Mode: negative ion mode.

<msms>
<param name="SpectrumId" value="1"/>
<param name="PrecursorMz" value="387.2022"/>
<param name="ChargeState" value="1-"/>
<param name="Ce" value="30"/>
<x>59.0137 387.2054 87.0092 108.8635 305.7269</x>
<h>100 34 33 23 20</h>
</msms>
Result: Ion formula C19H31O8-; adduct and structure open. Observed at 3.1 min.
Peaks:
59.0137 C2H3O2-
87.0092 C3H3O3-
387.2054 C19H31O8- (precursor)

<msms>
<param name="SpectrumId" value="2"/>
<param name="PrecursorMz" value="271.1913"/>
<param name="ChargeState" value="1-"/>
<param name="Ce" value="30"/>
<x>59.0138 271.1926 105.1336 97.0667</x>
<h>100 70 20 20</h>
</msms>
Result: Ion formula C15H27O4-; adduct and structure open. Observed at 3.1 min.
Peaks:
59.0138 C2H3O2-
97.0667 C6H9O-
271.1926 C15H27O4- (precursor)

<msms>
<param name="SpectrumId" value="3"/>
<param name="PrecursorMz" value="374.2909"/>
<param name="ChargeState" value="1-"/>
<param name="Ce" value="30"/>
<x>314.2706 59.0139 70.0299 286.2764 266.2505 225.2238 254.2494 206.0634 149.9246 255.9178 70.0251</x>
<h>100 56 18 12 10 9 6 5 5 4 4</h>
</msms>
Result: Ion formula C20H40NO5-; adduct and structure open. Likely class: Carboxylic acids and derivatives. Observed at 3.1 min.
Peaks:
59.0139 C2H3O2-
70.0299 C3H4NO-
254.2494 C16H32NO-
314.2706 C18H36NO3- (loss of C2H4O2)

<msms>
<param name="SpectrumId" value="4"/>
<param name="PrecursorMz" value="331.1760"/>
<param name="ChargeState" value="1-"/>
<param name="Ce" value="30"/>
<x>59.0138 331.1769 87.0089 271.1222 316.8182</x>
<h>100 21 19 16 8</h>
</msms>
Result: Ion formula C16H27O7-; adduct and structure open. Observed at 3.1 min.
Peaks:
59.0138 C2H3O2-
87.0089 C3H3O3-
331.1769 C16H27O7- (precursor)

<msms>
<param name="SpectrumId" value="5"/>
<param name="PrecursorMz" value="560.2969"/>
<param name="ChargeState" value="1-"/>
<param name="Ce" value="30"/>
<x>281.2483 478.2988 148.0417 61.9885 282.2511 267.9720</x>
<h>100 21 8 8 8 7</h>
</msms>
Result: Unassigned. Observed at 3.2 min.

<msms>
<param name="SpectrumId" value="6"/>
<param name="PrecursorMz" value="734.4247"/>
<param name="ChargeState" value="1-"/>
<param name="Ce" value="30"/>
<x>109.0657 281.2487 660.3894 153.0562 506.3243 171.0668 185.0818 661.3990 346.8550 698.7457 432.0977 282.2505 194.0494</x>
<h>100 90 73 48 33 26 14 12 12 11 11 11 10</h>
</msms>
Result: Ion formula C36H65NO12P-; adduct and structure open. Likely class: Glycerophospholipids. Observed at 3.1 min.
Peaks:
109.0657 C7H9O-
153.0562 C8H9O3-
171.0668 C8H11O4-
185.0818 C9H13O4-
281.2487 C18H33O2-
506.3243 C25H49NO7P-
660.3894 C33H59NO10P- (loss of C3H6O2)

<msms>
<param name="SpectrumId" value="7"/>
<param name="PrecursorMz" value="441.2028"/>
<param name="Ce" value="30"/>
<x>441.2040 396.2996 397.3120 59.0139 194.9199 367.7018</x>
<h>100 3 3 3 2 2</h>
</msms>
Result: Not annotated. Observed at 3.1 min.

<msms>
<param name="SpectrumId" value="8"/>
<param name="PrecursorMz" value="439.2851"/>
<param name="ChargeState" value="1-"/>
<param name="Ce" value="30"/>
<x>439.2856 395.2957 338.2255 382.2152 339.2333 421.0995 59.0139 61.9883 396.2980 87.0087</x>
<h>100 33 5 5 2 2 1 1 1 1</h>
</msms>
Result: Ion C28H39O4-, likely [M-H]- of C28H40O4; structure open. Observed at 3.1 min.
Peaks:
338.2255 C23H30O2-•
339.2333 C23H31O2-
382.2152 C24H30O4-•
395.2957 C27H39O2- (loss of CO2)
439.2856 C28H39O4- (precursor)

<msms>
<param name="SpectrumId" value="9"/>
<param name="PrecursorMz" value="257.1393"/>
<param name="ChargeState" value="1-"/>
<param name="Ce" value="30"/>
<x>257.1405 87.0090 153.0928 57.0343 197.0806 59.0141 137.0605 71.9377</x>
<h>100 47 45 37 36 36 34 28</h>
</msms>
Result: Ion formula C13H21O5-; adduct and structure open. Observed at 3.1 min.
Peaks:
57.0343 C3H5O-
59.0141 C2H3O2-
87.0090 C3H3O3-
137.0605 C8H9O2-
153.0928 C9H13O2-
257.1405 C13H21O5- (precursor)

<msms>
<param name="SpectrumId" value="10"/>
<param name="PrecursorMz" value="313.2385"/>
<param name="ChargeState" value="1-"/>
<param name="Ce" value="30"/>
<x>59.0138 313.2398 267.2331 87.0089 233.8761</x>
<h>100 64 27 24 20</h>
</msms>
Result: Ion formula C18H33O4-; adduct and structure open. Observed at 3.1 min.
Peaks:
59.0138 C2H3O2-
87.0089 C3H3O3-
267.2331 C17H31O2- (loss of CH2O2)
313.2398 C18H33O4- (precursor)

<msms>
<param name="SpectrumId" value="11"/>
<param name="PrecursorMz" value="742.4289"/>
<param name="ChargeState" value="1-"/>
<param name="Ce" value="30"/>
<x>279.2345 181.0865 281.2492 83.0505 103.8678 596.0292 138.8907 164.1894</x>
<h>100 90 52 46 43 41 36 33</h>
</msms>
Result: Not annotated. Observed at 3.2 min.

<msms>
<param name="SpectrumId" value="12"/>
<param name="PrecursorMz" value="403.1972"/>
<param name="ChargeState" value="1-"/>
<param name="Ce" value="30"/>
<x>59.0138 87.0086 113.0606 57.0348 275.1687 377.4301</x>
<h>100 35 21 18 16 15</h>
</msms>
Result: Ion formula C19H31O9-; adduct and structure open. Observed at 3.1 min.
Peaks:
57.0348 C3H5O-
59.0138 C2H3O2-
87.0086 C3H3O3-
113.0606 C6H9O2-

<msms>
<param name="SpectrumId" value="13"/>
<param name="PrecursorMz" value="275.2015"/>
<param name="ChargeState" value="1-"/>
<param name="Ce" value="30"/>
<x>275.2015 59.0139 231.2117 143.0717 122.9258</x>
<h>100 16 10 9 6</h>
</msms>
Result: Ion formula C18H27O2-; adduct and structure open. Observed at 3.1 min.
Peaks:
59.0139 C2H3O2-
231.2117 C17H27- (loss of CO2)
275.2015 C18H27O2- (precursor)

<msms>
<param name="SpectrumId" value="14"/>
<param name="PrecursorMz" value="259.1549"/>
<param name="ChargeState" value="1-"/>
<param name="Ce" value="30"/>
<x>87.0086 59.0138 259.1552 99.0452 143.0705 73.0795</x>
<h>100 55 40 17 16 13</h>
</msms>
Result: Ion formula C13H23O5-; adduct and structure open. Observed at 3.1 min.
Peaks:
59.0138 C2H3O2-
87.0086 C3H3O3-
99.0452 C5H7O2-
143.0705 C7H11O3-
259.1552 C13H23O5- (precursor)

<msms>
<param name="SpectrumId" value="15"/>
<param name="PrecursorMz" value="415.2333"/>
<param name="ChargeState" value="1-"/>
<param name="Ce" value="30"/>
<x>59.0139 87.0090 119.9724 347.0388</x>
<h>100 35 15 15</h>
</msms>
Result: Ion formula C21H35O8-; adduct and structure open. Observed at 3.1 min.
Peaks:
59.0139 C2H3O2-
87.0090 C3H3O3-

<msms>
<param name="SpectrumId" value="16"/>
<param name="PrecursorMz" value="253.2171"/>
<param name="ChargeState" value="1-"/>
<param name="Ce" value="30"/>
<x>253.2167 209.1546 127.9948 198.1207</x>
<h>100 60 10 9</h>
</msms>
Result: Ion formula C16H29O2-; adduct and structure open. May be an in-source fragment. Observed at 3.1 min.
Peaks:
209.1546 C13H21O2- (loss of C3H8)
253.2167 C16H29O2- (precursor)

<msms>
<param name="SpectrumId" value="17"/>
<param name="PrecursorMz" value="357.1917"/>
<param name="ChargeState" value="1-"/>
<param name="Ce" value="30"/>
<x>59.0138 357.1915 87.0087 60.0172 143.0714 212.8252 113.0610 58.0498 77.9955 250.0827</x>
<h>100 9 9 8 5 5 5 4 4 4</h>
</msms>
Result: Ion formula C18H29O7-; adduct and structure open. Observed at 3.1 min.
Peaks:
59.0138 C2H3O2-
87.0087 C3H3O3-
113.0610 C6H9O2-
143.0714 C7H11O3-
357.1915 C18H29O7- (precursor)

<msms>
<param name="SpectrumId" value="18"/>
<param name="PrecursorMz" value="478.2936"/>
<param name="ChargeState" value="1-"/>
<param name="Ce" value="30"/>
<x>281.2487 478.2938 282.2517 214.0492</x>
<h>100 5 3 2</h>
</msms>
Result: Ion C23H45NO7P-, likely [M-H]- of C23H46NO7P; structure open. Likely class: Glycerophospholipids. Observed at 3.1 min.
Peaks:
281.2487 C18H33O2-
478.2938 C23H45NO7P- (precursor)

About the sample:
Species: Caenorhabditis elegans
Instrument: Thermo Orbitrap ID-X Tribrid
Material: whole worms (day 1 adults)
Genotype: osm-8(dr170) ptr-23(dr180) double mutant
Method: negative mode lipidomics, C18
Medium: NGM plates with OP50, 51 mM NaCl
Time: day 1 adult
Run details: sample source: C.Elegans tissue
Study: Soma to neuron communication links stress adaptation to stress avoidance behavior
